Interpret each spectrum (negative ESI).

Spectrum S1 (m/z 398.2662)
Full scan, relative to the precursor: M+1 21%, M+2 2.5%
59.0135:69[C2H3O2-] 112.0763:5[C6H10NO-] 130.0868:4[C6H12NO2-] 224.1764:4[C12H22N3O- loss of C8H14O4] 225.1605:4[C12H21N2O2- loss of C8H15NO3] 320.2340:8[C18H30N3O2- loss of C2H6O3] 338.2444:100[C18H32N3O3- loss of C2H4O2] 339.2476:8
Annotation?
Ion formula probably C20H36N3O5-. Observed at 1.4 min. Energy setting: 35.

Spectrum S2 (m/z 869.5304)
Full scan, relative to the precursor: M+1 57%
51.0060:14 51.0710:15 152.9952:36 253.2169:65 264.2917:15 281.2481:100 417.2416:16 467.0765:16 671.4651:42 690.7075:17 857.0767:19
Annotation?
No confident match or formula. Observed at 1.3 min. Energy setting: 35.

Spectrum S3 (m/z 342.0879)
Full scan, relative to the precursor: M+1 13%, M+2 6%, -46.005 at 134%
52.9600:4 72.9428:4 92.9276:6 108.9013:6 110.8986:9 119.0589:5 134.0467:100[C5H4N5-] 141.9782:4[C4NO5-] 172.2100:4 193.2435:4 193.9837:4 219.2283:4 292.9835:4 296.8200:5 327.8117:5
Which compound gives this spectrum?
The ion is C12H16N5O5S-. This ion alone may not settle the call. Observed at 1.5 min. Energy setting: 35.

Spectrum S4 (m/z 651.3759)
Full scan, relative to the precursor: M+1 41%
59.0134:9[C2H3O2-] 60.0651:8 69.9596:7 297.0663:8 311.1682:44[C17H27O3S-] 325.1839:100[C18H29O3S-] 339.1992:61[C19H31O3S-] 469.4135:8
Identity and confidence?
The ion is C36H59O6S2-. Class: Benzene and substituted derivatives. This ion alone may not settle the call. Observed at 1.0 min. Energy setting: 35.

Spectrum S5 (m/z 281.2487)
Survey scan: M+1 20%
59.0135:2[C2H3O2-] 199.1702:1[C12H23O2- loss of C6H10] 223.0276:1 281.2481:100[C18H33O2- (precursor)]
Identity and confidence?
The ion is C18H33O2-. May be an in-source fragment. Observed at 1.1 min. Energy setting: 35.

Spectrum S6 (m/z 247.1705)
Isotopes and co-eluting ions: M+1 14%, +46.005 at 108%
80.9265:17 147.0809:19[C10H11O- loss of C6H12O] 175.0756:63[C11H11O2- loss of C5H12] 176.0835:20[C11H12O2-•] 218.7808:18 223.9905:14 247.1700:100[C16H23O2- (precursor)]
Annotation?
The ion is C16H23O2-. Observed at 0.1 min. Energy setting: 35.
Candidates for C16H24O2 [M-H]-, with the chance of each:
- Cc1cc(C(C)(C)CC(C)(C)C)cc(C=O)c1O (0.16)
- 2,5-bis(2-methylbutan-2-yl)cyclohexa-2,5-diene-1,4-dione, CCC(C)(C)C1=CC(=O)C(C(C)(C)CC)=CC1=O (0.04)
- none of these (0.80)

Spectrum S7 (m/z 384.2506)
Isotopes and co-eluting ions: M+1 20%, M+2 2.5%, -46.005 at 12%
59.0133:3 87.0083:3 112.0761:5[C6H10NO-] 130.0865:3 224.1759:5[C12H22N3O- loss of C7H12O4] 225.1602:5[C12H21N2O2- loss of C7H13NO3] 320.2338:6[C18H30N3O2- loss of CH2O2 + H2O] 338.2443:100[C18H32N3O3- loss of CH2O2] 339.2472:7 384.2476:4[C19H34N3O5- (precursor)]
Which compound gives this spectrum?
The ion is C19H34N3O5-. Observed at 1.4 min. Energy setting: 35.

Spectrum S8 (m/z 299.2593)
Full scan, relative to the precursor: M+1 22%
59.0135:5[C2H3O2-] 223.0280:4 253.2169:100[C16H29O2- loss of C2H6O] 253.2530:12[C17H33O- loss of CH2O2] 254.2207:5 256.2363:6 299.2590:21[C18H35O3- (precursor)]
Annotation?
The ion is C18H35O3-. Class: Fatty Acyls. Observed at 1.0 min. Energy setting: 35.

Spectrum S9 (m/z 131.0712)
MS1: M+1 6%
59.0133:11[C2H3O2- loss of C4H8O] 63.0805:6 69.0341:19[C4H5O- loss of C2H6O2] 85.0655:100[C5H9O- loss of CH2O2] 117.9194:6 131.0709:42[C6H11O3- (precursor)]
Which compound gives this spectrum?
The ion is C6H11O3-. Observed at 1.4 min. Energy setting: 35.

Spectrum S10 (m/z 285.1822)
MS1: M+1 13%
59.0135:100[C2H3O2-] 225.1604:11[C12H21N2O2- loss of C2H4O2]
What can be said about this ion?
The ion is C14H25N2O4-. Observed at 1.4 min. Energy setting: 35.
Candidates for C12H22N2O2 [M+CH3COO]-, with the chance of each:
- 1,8-diazacyclotetradecane-2,7-dione, O=C1CCCCC(=O)NCCCCCCN1 (0.22)
- none of these (0.78)

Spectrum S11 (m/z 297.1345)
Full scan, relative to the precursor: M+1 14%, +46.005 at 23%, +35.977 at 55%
59.0135:76[C2H3O2-] 71.0133:61[C3H3O2-] 73.0290:44[C3H5O2-] 85.0289:28[C4H5O2-] 94.0903:15 97.0291:15[C5H5O2-] 99.0081:13[C4H3O3- loss of C11H18O3] 101.0240:100[C4H5O3- loss of C11H16O3] 104.0914:14 111.1189:14 149.0777:14 163.0608:68[C6H11O5- loss of C9H10O] 166.8033:17 183.0119:28 271.0942:15 280.0645:15
What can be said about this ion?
Likely formula C15H22O6 ([M-H]-, ion C15H21O6-). Observed at 1.4 min. Energy setting: 35.
Candidates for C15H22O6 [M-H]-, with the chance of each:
- 2-[2-(4-methoxyphenyl)ethoxy]-6-methyloxane-3,4,5-triol, COc1ccc(CCOC2OC(C)C(O)C(O)C2O)cc1 (0.24)
- none of these (0.76)

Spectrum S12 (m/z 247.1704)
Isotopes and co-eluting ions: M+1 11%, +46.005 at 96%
51.0588:12 54.0103:11 57.0760:10 61.9879:13 110.8984:17 175.0761:51[C11H11O2- loss of C5H12] 176.0836:15[C11H12O2-•] 215.9369:10 247.1698:100[C16H23O2- (precursor)]
Annotation?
The ion is C16H23O2-. Observed at 0.5 min. Energy setting: 35.

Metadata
Organism or sample type: Vibrio cholerae
Acquired on: Thermo Fusion Orbitrap
Material: bacterial cells
Method: hilic neg
Strain: N16961 background
Sample: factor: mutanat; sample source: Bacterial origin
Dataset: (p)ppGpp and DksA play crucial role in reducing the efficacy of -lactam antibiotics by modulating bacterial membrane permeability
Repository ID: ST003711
